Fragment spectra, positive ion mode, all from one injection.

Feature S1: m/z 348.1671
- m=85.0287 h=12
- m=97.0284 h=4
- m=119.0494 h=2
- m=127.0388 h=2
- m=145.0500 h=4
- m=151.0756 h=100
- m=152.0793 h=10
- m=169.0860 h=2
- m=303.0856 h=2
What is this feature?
[M+NH4]+ of C15H22O8. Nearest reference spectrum Homovanillyl alcohol 4-O-glucoside, COc1cc(CCO)ccc1OC1OC(CO)C(O)C(O)C1O; the fit is partial, so an isomer is as likely. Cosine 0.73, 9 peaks. tR 0.8 min.
Peaks:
- m/z 85.0287 C4H5O2+
- m/z 119.0494 C8H7O+
- m/z 145.0500 C6H9O4+
- m/z 151.0756 C9H11O2+
- m/z 169.0860 C9H13O3+

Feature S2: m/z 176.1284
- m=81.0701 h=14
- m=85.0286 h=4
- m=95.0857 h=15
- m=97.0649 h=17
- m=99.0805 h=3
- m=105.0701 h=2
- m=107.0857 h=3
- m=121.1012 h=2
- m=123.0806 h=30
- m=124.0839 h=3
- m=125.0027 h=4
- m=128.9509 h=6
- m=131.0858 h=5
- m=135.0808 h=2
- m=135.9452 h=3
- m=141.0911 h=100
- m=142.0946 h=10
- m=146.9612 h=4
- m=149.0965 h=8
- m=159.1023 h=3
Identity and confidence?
C8H18NO3+; most likely C8H14O3 as [M+NH4]+. No structure assigned. tR 1.2 min.
Peaks:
- m/z 81.0701 C6H9+
- m/z 85.0286 C4H5O2+
- m/z 95.0857 C7H11+
- m/z 97.0649 C6H9O+
- m/z 141.0911 C8H13O2+

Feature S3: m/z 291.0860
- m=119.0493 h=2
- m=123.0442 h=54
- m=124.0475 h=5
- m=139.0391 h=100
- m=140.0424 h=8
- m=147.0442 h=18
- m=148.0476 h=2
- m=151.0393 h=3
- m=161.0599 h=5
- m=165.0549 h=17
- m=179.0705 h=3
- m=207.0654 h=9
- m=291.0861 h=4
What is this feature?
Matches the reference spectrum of epicatechin. Formula C15H14O6, ion [M+H]+, structure Oc1cc(O)c2c(c1)OC(c1ccc(O)c(O)c1)C(O)C2. Alternative with the same formula: 3`,4,4`,5,7-Pentahydroxyflavan (Oc1cc(O)c2c(c1)OC(c1ccc(O)c(O)c1)CC2O). tR 1.2 min.
Peaks:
- m/z 119.0493 C8H7O+
- m/z 123.0442 C7H7O2+
- m/z 139.0391 C7H7O3+
- m/z 147.0442 C9H7O2+
- m/z 151.0393 C8H7O3+
- m/z 161.0599 C10H9O2+
- m/z 165.0549 C9H9O3+
- m/z 179.0705 C10H11O3+
- m/z 207.0654 C11H11O4+
- m/z 291.0861 precursor

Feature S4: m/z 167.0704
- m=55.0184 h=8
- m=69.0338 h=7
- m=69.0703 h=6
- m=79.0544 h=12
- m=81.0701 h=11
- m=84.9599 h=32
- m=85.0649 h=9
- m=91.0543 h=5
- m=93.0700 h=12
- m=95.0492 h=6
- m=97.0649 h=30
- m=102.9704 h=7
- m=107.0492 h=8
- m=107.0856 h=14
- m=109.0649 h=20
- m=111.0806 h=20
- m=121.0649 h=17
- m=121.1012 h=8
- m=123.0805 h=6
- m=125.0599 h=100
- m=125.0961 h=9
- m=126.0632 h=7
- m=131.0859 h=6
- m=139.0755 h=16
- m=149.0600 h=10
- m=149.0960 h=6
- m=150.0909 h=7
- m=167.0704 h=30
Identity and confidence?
The ion is C9H11O3+. tR 0.8 min.
Peaks:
- m/z 55.0184 C3H3O+
- m/z 69.0338 C4H5O+
- m/z 69.0703 C5H9+
- m/z 79.0544 C6H7+
- m/z 81.0701 C6H9+
- m/z 85.0649 C5H9O+
- m/z 91.0543 C7H7+
- m/z 93.0700 C7H9+
- m/z 95.0492 C6H7O+
- m/z 97.0649 C6H9O+
- m/z 107.0492 C7H7O+
- m/z 109.0649 C7H9O+
- m/z 111.0806 C7H11O+
- m/z 121.0649 C8H9O+
- m/z 125.0599 C7H9O2+
- m/z 139.0755 C8H11O2+
- m/z 149.0600 C9H9O2+
- m/z 167.0704 precursor

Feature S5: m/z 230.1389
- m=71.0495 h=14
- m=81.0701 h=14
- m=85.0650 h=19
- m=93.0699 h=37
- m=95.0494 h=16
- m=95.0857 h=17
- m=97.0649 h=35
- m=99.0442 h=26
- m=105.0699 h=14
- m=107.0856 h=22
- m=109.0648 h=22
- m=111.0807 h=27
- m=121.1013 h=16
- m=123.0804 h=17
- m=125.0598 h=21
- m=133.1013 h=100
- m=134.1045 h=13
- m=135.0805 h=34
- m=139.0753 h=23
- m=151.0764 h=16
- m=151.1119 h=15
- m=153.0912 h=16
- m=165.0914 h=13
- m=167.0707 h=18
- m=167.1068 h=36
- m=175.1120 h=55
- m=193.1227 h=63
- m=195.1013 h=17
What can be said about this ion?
C11H20NO4+; most likely C11H16O4 as [M+NH4]+. No structure assigned. tR 1.0 min.
Peaks:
- m/z 71.0495 C4H7O+
- m/z 81.0701 C6H9+
- m/z 85.0650 C5H9O+
- m/z 93.0699 C7H9+
- m/z 95.0494 C6H7O+
- m/z 95.0857 C7H11+
- m/z 97.0649 C6H9O+
- m/z 99.0442 C5H7O2+
- m/z 105.0699 C8H9+
- m/z 107.0856 C8H11+
- m/z 109.0648 C7H9O+
- m/z 111.0807 C7H11O+
- m/z 125.0598 C7H9O2+
- m/z 133.1013 C10H13+
- m/z 139.0753 C8H11O2+
- m/z 151.0764 C9H11O2+
- m/z 151.1119 C10H15O+
- m/z 153.0912 C9H13O2+
- m/z 165.0914 C10H13O2+
- m/z 167.0707 C9H11O3+
- m/z 167.1068 C10H15O2+
- m/z 195.1013 C11H15O3+

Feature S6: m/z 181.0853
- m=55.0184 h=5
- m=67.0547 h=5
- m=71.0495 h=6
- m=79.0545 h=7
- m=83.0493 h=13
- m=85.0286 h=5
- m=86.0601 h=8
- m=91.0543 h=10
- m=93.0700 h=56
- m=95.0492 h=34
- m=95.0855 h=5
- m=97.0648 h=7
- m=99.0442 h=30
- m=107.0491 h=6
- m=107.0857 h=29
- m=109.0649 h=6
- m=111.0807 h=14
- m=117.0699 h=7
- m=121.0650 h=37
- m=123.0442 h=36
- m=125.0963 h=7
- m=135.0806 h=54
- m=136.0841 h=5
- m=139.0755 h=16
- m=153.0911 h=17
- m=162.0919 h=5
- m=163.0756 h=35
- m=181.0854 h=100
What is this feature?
The ion is C10H13O3+. tR 1.2 min.
Peaks:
- m/z 55.0184 C3H3O+
- m/z 67.0547 C5H7+
- m/z 71.0495 C4H7O+
- m/z 79.0545 C6H7+
- m/z 83.0493 C5H7O+
- m/z 85.0286 C4H5O2+
- m/z 91.0543 C7H7+
- m/z 93.0700 C7H9+
- m/z 95.0492 C6H7O+
- m/z 95.0855 C7H11+
- m/z 97.0648 C6H9O+
- m/z 99.0442 C5H7O2+
- m/z 107.0491 C7H7O+
- m/z 107.0857 C8H11+
- m/z 109.0649 C7H9O+
- m/z 111.0807 C7H11O+
- m/z 117.0699 C9H9+
- m/z 121.0650 C8H9O+
- m/z 123.0442 C7H7O2+
- m/z 139.0755 C8H11O2+
- m/z 153.0911 C9H13O2+
- m/z 163.0756 C10H11O2+
- m/z 181.0854 precursor

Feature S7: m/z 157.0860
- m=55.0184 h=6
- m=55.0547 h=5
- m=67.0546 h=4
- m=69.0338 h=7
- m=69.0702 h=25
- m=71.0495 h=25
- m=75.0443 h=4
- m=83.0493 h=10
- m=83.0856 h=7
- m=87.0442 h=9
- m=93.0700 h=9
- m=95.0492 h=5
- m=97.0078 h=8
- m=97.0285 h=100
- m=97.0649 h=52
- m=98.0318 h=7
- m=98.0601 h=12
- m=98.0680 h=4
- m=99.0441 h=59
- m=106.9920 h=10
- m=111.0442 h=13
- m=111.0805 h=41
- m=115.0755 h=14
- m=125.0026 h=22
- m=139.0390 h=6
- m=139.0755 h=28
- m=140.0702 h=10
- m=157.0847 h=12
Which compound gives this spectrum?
The ion is C8H13O3+. tR 0.5 min.
Peaks:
- m/z 55.0184 C3H3O+
- m/z 55.0547 C4H7+
- m/z 69.0338 C4H5O+
- m/z 69.0702 C5H9+
- m/z 71.0495 C4H7O+
- m/z 75.0443 C3H7O2+
- m/z 83.0493 C5H7O+
- m/z 83.0856 C6H11+
- m/z 87.0442 C4H7O2+
- m/z 93.0700 C7H9+
- m/z 95.0492 C6H7O+
- m/z 97.0285 C5H5O2+
- m/z 97.0649 C6H9O+
- m/z 99.0441 C5H7O2+
- m/z 111.0442 C6H7O2+
- m/z 111.0805 C7H11O+
- m/z 115.0755 C6H11O2+
- m/z 139.0755 C8H11O2+
- m/z 157.0847 precursor

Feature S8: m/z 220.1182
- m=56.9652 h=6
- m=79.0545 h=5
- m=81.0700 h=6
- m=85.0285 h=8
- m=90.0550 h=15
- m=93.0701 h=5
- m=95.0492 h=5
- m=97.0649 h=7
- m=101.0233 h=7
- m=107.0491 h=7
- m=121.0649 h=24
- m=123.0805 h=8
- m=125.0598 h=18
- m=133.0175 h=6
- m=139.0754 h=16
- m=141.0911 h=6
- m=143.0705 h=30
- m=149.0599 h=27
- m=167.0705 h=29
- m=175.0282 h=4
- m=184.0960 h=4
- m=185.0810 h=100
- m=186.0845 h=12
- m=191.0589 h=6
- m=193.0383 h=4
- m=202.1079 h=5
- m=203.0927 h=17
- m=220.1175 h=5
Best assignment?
C9H18NO5+; most likely C9H14O5 as [M+NH4]+. No structure assigned. tR 0.6 min.
Peaks:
- m/z 79.0545 C6H7+
- m/z 81.0700 C6H9+
- m/z 85.0285 C4H5O2+
- m/z 93.0701 C7H9+
- m/z 95.0492 C6H7O+
- m/z 97.0649 C6H9O+
- m/z 101.0233 C4H5O3+
- m/z 107.0491 C7H7O+
- m/z 121.0649 C8H9O+
- m/z 125.0598 C7H9O2+
- m/z 139.0754 C8H11O2+
- m/z 141.0911 C8H13O2+
- m/z 143.0705 C7H11O3+
- m/z 149.0599 C9H9O2+
- m/z 167.0705 C9H11O3+
- m/z 184.0960 C9H14NO3+
- m/z 185.0810 C9H13O4+
- m/z 202.1079 C9H16NO4+
- m/z 203.0927 C9H15O5+
- m/z 220.1175 precursor

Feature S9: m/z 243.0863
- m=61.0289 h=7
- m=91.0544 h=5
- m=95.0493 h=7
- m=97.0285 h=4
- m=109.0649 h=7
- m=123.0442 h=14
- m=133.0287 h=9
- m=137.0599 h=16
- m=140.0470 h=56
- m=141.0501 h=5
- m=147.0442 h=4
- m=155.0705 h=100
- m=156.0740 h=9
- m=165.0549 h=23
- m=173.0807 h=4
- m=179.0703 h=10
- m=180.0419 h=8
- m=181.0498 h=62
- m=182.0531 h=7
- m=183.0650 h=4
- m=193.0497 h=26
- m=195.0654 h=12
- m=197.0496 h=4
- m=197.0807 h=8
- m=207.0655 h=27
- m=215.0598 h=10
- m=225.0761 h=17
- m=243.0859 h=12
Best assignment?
C11H15O6+; most likely C11H14O6 as [M+H]+. No structure assigned. tR 1.2 min.
Peaks:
- m/z 61.0289 C2H5O2+
- m/z 91.0544 C7H7+
- m/z 95.0493 C6H7O+
- m/z 109.0649 C7H9O+
- m/z 123.0442 C7H7O2+
- m/z 133.0287 C8H5O2+
- m/z 137.0599 C8H9O2+
- m/z 140.0470 C7H8O3+•
- m/z 147.0442 C9H7O2+
- m/z 155.0705 C8H11O3+
- m/z 165.0549 C9H9O3+
- m/z 179.0703 C10H11O3+
- m/z 181.0498 C9H9O4+
- m/z 183.0650 C9H11O4+
- m/z 193.0497 C10H9O4+
- m/z 195.0654 C10H11O4+
- m/z 197.0807 C10H13O4+
- m/z 207.0655 C11H11O4+
- m/z 225.0761 C11H13O5+
- m/z 243.0859 precursor
Structure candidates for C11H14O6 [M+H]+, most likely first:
- 0.48 2,3-dihydroxy-1-(4-hydroxy-3,5-dimethoxyphenyl)propan-1-one, COc1cc(C(=O)C(O)CO)cc(OC)c1O
- 0.04 methyl 2-hydroxy-2-(4-hydroxy-3,5-dimethoxyphenyl)acetate, COC(=O)C(O)c1cc(OC)c(O)c(OC)c1
- 0.48 other

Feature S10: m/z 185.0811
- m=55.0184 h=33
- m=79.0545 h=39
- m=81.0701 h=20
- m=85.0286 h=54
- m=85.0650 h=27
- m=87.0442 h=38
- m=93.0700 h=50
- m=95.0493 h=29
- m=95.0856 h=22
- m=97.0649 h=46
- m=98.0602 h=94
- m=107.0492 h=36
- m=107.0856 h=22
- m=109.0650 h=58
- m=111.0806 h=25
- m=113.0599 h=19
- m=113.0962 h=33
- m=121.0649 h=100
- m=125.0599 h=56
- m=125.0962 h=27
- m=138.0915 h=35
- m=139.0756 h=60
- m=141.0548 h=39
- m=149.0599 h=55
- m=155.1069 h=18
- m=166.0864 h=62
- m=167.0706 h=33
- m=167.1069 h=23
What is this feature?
The ion is C9H13O4+. tR 0.7 min.
Peaks:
- m/z 55.0184 C3H3O+
- m/z 79.0545 C6H7+
- m/z 81.0701 C6H9+
- m/z 85.0286 C4H5O2+
- m/z 85.0650 C5H9O+
- m/z 87.0442 C4H7O2+
- m/z 93.0700 C7H9+
- m/z 95.0493 C6H7O+
- m/z 95.0856 C7H11+
- m/z 97.0649 C6H9O+
- m/z 107.0492 C7H7O+
- m/z 107.0856 C8H11+
- m/z 109.0650 C7H9O+
- m/z 111.0806 C7H11O+
- m/z 113.0599 C6H9O2+
- m/z 113.0962 C7H13O+
- m/z 121.0649 C8H9O+
- m/z 125.0599 C7H9O2+
- m/z 139.0756 C8H11O2+
- m/z 141.0548 C7H9O3+
- m/z 149.0599 C9H9O2+
- m/z 167.0706 C9H11O3+

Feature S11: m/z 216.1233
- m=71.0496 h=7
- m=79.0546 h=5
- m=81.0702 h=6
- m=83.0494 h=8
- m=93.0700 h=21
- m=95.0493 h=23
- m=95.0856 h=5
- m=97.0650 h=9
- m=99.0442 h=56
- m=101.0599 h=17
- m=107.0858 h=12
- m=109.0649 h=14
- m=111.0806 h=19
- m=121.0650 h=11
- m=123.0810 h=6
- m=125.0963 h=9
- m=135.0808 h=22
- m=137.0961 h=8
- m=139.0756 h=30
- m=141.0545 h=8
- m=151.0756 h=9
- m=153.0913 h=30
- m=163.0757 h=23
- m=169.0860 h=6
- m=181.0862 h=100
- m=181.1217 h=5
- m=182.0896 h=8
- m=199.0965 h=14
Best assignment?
C10H18NO4+; most likely C10H14O4 as [M+NH4]+. No structure assigned. tR 1.3 min.
Peaks:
- m/z 71.0496 C4H7O+
- m/z 79.0546 C6H7+
- m/z 81.0702 C6H9+
- m/z 83.0494 C5H7O+
- m/z 93.0700 C7H9+
- m/z 95.0493 C6H7O+
- m/z 95.0856 C7H11+
- m/z 97.0650 C6H9O+
- m/z 99.0442 C5H7O2+
- m/z 101.0599 C5H9O2+
- m/z 107.0858 C8H11+
- m/z 109.0649 C7H9O+
- m/z 111.0806 C7H11O+
- m/z 121.0650 C8H9O+
- m/z 137.0961 C9H13O+
- m/z 139.0756 C8H11O2+
- m/z 141.0545 C7H9O3+
- m/z 151.0756 C9H11O2+
- m/z 153.0913 C9H13O2+
- m/z 163.0757 C10H11O2+
- m/z 169.0860 C9H13O3+
- m/z 181.0862 C10H13O3+
- m/z 199.0965 C10H15O4+
Structure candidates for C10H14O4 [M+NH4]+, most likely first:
- 0.23 1-(2-methyl-5-oxooxolan-2-yl)pentane-1,4-dione, CC(=O)CCC(=O)C1(C)CCC(=O)O1
- 0.03 CC1C2OC3(C)CC(=O)C1CC3(O)O2
- 0.74 other

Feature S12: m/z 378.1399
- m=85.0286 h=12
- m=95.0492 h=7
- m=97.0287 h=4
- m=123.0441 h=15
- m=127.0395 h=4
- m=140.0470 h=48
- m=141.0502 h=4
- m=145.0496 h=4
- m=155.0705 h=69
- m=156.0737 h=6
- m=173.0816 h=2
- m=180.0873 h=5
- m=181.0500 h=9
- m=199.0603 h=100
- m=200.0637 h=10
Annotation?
[M+NH4]+ of C15H20O10: Glucosyringic acid, COc1cc(C(=O)O)cc(OC)c1OC1OC(CO)C(O)C(O)C1O, or an isomer much like it. tR 0.8 min.
Peaks:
- m/z 85.0286 C4H5O2+
- m/z 95.0492 C6H7O+
- m/z 123.0441 C7H7O2+
- m/z 140.0470 C7H8O3+•
- m/z 145.0496 C6H9O4+
- m/z 155.0705 C8H11O3+
- m/z 180.0873 C6H14NO5+
- m/z 181.0500 C9H9O4+
- m/z 199.0603 C9H11O5+
Structure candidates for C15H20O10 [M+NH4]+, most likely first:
- 0.40 Glucosyringic acid, COc1cc(C(=O)O)cc(OC)c1OC1OC(CO)C(O)C(O)C1O
- 0.12 Benzoic acid + 1O, 2MeO, O-Hex, COc1cc(C(=O)OC2OC(CO)C(O)C(O)C2O)cc(OC)c1O
- 0.48 other

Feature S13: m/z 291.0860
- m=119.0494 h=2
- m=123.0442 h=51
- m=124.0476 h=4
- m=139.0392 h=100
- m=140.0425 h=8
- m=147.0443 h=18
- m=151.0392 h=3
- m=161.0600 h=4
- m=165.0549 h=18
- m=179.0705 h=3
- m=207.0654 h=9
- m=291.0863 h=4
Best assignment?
Neutral formula C15H14O6 ([M+H]+); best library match epicatechin, SMILES Oc1cc(O)c2c(c1)OC(c1ccc(O)c(O)c1)C(O)C2. Ambiguous: 3`,4,4`,5,7-Pentahydroxyflavan (Oc1cc(O)c2c(c1)OC(c1ccc(O)c(O)c1)CC2O) fits too. tR 1.4 min.
Peaks:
- m/z 119.0494 C8H7O+
- m/z 123.0442 C7H7O2+
- m/z 139.0392 C7H7O3+
- m/z 147.0443 C9H7O2+
- m/z 151.0392 C8H7O3+
- m/z 161.0600 C10H9O2+
- m/z 165.0549 C9H9O3+
- m/z 179.0705 C10H11O3+
- m/z 207.0654 C11H11O4+
- m/z 291.0863 precursor

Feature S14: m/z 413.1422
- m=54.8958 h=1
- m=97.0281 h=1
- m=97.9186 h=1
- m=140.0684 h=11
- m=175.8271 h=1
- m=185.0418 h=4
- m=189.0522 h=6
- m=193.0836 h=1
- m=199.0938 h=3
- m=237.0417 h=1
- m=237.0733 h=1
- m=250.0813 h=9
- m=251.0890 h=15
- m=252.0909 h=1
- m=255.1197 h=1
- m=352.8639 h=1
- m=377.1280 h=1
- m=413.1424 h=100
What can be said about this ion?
C17H26NaO10+; most likely C17H26O10 as [M+Na]+. No structure assigned. tR 0.6 min.
Peaks:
- m/z 97.0281 C5H5O2+
- m/z 185.0418 C6H10NaO5+
- m/z 189.0522 C9H10NaO3+
- m/z 193.0836 C9H14NaO3+
- m/z 199.0938 C8H16NaO4+
- m/z 237.0733 C10H14NaO5+
- m/z 250.0813 C11H15NaO5+•
- m/z 251.0890 C11H16NaO5+
- m/z 255.1197 C11H20NaO5+
- m/z 413.1424 precursor
Structure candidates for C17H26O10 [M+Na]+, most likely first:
- 0.48 COc1cc(CC(O)CO)cc(OC)c1OC1OC(CO)C(O)C(O)C1O
- 0.52 other

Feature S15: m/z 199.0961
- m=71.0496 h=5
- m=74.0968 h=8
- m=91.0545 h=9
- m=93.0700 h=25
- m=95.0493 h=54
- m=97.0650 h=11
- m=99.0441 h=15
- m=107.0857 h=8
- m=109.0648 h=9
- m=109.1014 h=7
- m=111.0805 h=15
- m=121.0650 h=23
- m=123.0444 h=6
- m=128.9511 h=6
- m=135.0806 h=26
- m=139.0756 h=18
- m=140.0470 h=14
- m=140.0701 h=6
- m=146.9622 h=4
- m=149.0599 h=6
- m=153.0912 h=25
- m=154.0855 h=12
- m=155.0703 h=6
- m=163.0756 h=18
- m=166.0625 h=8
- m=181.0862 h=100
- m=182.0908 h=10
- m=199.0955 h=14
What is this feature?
The ion is C10H15O4+. tR 1.3 min.
Peaks:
- m/z 71.0496 C4H7O+
- m/z 91.0545 C7H7+
- m/z 93.0700 C7H9+
- m/z 95.0493 C6H7O+
- m/z 97.0650 C6H9O+
- m/z 99.0441 C5H7O2+
- m/z 107.0857 C8H11+
- m/z 109.0648 C7H9O+
- m/z 109.1014 C8H13+
- m/z 111.0805 C7H11O+
- m/z 121.0650 C8H9O+
- m/z 123.0444 C7H7O2+
- m/z 139.0756 C8H11O2+
- m/z 140.0470 C7H8O3+•
- m/z 149.0599 C9H9O2+
- m/z 153.0912 C9H13O2+
- m/z 155.0703 C8H11O3+
- m/z 163.0756 C10H11O2+
- m/z 181.0862 C10H13O3+
- m/z 199.0955 precursor

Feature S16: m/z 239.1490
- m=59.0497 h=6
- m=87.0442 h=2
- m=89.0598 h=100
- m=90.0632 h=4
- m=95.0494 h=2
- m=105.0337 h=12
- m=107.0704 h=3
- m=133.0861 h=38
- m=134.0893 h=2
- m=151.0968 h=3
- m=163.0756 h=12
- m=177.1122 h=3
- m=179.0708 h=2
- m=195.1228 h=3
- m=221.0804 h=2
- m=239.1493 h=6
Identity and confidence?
The ion is C10H23O6+. May be an in-source fragment. tR 1.0 min.
Peaks:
- m/z 59.0497 C3H7O+
- m/z 89.0598 C4H9O2+
- m/z 105.0337 C7H5O+
- m/z 133.0861 C6H13O3+
- m/z 239.1493 precursor

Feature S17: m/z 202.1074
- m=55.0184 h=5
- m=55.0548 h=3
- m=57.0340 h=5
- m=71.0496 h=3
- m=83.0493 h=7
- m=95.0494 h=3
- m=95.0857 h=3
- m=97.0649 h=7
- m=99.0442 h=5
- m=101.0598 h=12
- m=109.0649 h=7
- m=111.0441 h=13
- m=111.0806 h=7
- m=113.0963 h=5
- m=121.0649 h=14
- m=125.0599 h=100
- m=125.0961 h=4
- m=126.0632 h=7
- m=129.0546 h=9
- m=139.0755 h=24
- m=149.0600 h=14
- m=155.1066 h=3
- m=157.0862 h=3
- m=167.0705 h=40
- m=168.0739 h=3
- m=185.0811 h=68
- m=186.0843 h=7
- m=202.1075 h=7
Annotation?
The ion is C9H16NO4+. tR 0.8 min.
Peaks:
- m/z 55.0184 C3H3O+
- m/z 57.0340 C3H5O+
- m/z 83.0493 C5H7O+
- m/z 97.0649 C6H9O+
- m/z 99.0442 C5H7O2+
- m/z 101.0598 C5H9O2+
- m/z 109.0649 C7H9O+
- m/z 111.0441 C6H7O2+
- m/z 111.0806 C7H11O+
- m/z 113.0963 C7H13O+
- m/z 121.0649 C8H9O+
- m/z 125.0599 C7H9O2+
- m/z 129.0546 C6H9O3+
- m/z 139.0755 C8H11O2+
- m/z 149.0600 C9H9O2+
- m/z 167.0705 C9H11O3+
- m/z 185.0811 C9H13O4+
- m/z 202.1075 precursor

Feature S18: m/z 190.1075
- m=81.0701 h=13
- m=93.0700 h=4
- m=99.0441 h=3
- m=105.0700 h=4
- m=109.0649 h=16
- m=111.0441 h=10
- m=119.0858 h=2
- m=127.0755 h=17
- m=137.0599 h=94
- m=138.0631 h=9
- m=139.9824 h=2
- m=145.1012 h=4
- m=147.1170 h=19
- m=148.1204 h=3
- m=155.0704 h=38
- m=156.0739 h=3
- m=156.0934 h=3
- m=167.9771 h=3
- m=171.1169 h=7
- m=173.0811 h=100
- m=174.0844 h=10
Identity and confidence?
C8H16NO4+; most likely C8H12O4 as [M+NH4]+. No structure assigned. tR 1.2 min.
Peaks:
- m/z 81.0701 C6H9+
- m/z 109.0649 C7H9O+
- m/z 111.0441 C6H7O2+
- m/z 127.0755 C7H11O2+
- m/z 137.0599 C8H9O2+
- m/z 155.0704 C8H11O3+
- m/z 173.0811 C8H13O4+

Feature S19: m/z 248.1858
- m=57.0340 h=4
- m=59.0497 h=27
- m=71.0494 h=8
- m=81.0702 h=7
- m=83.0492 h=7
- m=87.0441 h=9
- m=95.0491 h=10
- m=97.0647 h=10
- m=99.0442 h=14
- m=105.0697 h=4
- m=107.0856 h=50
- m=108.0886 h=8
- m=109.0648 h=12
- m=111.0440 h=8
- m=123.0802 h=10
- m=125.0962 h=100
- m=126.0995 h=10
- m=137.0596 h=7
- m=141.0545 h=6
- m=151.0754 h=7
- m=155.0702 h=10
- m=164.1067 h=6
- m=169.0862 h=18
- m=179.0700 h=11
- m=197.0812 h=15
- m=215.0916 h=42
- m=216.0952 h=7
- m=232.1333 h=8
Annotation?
C12H26NO4+; most likely C12H22O4 as [M+NH4]+. No structure assigned. tR 0.5 min.
Peaks:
- m/z 59.0497 C3H7O+
- m/z 71.0494 C4H7O+
- m/z 81.0702 C6H9+
- m/z 83.0492 C5H7O+
- m/z 87.0441 C4H7O2+
- m/z 95.0491 C6H7O+
- m/z 97.0647 C6H9O+
- m/z 99.0442 C5H7O2+
- m/z 107.0856 C8H11+
- m/z 109.0648 C7H9O+
- m/z 111.0440 C6H7O2+
- m/z 164.1067 C10H14NO+

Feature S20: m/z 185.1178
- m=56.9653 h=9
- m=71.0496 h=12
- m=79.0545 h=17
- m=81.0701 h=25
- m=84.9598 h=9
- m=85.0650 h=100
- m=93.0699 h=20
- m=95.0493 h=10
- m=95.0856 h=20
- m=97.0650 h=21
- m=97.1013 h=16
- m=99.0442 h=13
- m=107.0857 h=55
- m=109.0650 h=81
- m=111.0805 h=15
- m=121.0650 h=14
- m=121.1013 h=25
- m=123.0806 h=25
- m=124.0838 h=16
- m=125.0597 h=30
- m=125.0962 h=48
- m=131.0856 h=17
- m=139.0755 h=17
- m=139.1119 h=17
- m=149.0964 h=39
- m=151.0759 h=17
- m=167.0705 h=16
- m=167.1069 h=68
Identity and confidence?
The ion is C10H17O3+. tR 1.2 min.
Peaks:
- m/z 71.0496 C4H7O+
- m/z 79.0545 C6H7+
- m/z 81.0701 C6H9+
- m/z 85.0650 C5H9O+
- m/z 93.0699 C7H9+
- m/z 95.0493 C6H7O+
- m/z 95.0856 C7H11+
- m/z 97.0650 C6H9O+
- m/z 97.1013 C7H13+
- m/z 99.0442 C5H7O2+
- m/z 107.0857 C8H11+
- m/z 109.0650 C7H9O+
- m/z 111.0805 C7H11O+
- m/z 121.0650 C8H9O+
- m/z 125.0597 C7H9O2+
- m/z 131.0856 C10H11+
- m/z 139.0755 C8H11O2+
- m/z 139.1119 C9H15O+
- m/z 149.0964 C10H13O+
- m/z 151.0759 C9H11O2+
- m/z 167.1069 C10H15O2+

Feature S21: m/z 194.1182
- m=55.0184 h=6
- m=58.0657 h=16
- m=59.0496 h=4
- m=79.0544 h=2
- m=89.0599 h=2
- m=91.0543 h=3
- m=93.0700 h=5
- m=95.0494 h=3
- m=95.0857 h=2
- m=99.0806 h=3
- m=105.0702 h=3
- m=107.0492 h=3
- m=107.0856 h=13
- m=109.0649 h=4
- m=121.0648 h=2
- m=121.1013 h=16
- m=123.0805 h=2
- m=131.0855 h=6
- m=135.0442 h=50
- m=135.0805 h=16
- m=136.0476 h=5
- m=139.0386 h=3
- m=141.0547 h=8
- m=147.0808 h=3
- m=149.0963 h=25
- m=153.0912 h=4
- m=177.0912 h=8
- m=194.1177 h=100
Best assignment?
The ion is C11H16NO2+. tR 1.3 min.
Peaks:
- m/z 55.0184 C3H3O+
- m/z 59.0496 C3H7O+
- m/z 79.0544 C6H7+
- m/z 91.0543 C7H7+
- m/z 93.0700 C7H9+
- m/z 95.0494 C6H7O+
- m/z 95.0857 C7H11+
- m/z 99.0806 C6H11O+
- m/z 105.0702 C8H9+
- m/z 107.0492 C7H7O+
- m/z 107.0856 C8H11+
- m/z 109.0649 C7H9O+
- m/z 121.0648 C8H9O+
- m/z 131.0855 C10H11+
- m/z 135.0442 C8H7O2+
- m/z 147.0808 C10H11O+
- m/z 149.0963 C10H13O+
- m/z 153.0912 C9H13O2+
- m/z 177.0912 C11H13O2+
- m/z 194.1177 precursor

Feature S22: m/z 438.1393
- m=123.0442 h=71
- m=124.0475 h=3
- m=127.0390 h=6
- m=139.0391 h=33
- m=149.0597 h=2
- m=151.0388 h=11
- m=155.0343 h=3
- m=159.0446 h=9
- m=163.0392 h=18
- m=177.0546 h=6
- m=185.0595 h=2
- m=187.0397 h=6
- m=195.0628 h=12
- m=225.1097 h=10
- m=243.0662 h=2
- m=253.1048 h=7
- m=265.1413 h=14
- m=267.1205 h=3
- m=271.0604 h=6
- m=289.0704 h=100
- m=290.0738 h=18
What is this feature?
C20H24NO10+; most likely C20H20O10 as [M+NH4]+. No structure assigned. tR 1.1 min.
Peaks:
- m/z 123.0442 C7H7O2+
- m/z 127.0390 C6H7O3+
- m/z 139.0391 C7H7O3+
- m/z 151.0388 C8H7O3+
- m/z 159.0446 C10H7O2+
- m/z 163.0392 C9H7O3+
- m/z 177.0546 C10H9O3+
- m/z 187.0397 C11H7O3+
- m/z 271.0604 C15H11O5+
- m/z 289.0704 C15H13O6+

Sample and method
Sample origin: Homo sapiens
Mass spectrometer: Q Exactive
Method: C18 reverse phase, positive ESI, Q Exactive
Material: arm skin swab
Time: day 8
Extract: ethanol-water (9:1)
Keywords: SEED, untargeted metabolomics, fecal
MassIVE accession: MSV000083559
